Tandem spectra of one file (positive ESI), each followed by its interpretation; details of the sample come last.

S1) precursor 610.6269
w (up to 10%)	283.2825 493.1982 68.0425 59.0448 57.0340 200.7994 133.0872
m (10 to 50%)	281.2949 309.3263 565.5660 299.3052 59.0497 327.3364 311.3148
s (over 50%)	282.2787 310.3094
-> The ion is C38H80N3O2+. Another ion of the same compound would help confirm this. Estimated probability 0.91. tR 372 s.

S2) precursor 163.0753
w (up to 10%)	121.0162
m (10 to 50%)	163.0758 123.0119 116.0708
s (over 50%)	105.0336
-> Likely formula C10H10O2 ([M+H]+, ion C10H11O2+). Estimated probability 0.96. tR 358 s.
Ranked candidates for C10H10O2 [M+H]+: Allyl benzoate, C=CCOC(=O)c1ccccc1 0.32; Benzoylacetone, CC(=O)CC(=O)c1ccccc1 0.12; 1-(7-methoxycyclohepta-1,3,4,6-tetraen-1-yl)ethanone, COC1=CC=C=CC=C1C(C)=O 0.07; something else 0.49

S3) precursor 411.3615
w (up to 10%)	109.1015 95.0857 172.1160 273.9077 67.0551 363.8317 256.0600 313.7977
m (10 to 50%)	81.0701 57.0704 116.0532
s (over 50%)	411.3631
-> Fragment formulas: 109.1015 C8H13+, 95.0857 C7H11+, 81.0701 C6H9+, 57.0704 C4H9+. The ion is C29H47O+. Likely class: Steroids and steroid derivatives. Estimated probability 0.99. tR 363 s.
Ranked candidates for C29H46O [M+H]+: Stigmasta-3,5-dien-7-one, CCC(CCC(C)C1CCC2C3C(=O)C=C4C=CCCC4(C)C3CCC12C)C(C)C 0.23; CCC(CCC(C)C1CCC2C3=CC=C4CC(O)C=CC4(C)C3CCC21C)C(C)C 0.11; CCC(CCC(C)C1CCC2C3CC(=O)C4=CC=CCC4(C)C3CCC12C)C(C)C 0.04; CC1=C2C=CC3C(CCC4(C)C(C(C)CCC(C)C(C)C)CCC34)C2(C)CCC1=O 0.03; something else 0.59

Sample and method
Organism or sample type: Homo sapiens
MS platform: Q Exactive
Run details: extract: ethanol-water (9:1); method: C18 reverse phase, positive ESI, Q Exactive; material: arm skin swab; time: day 3
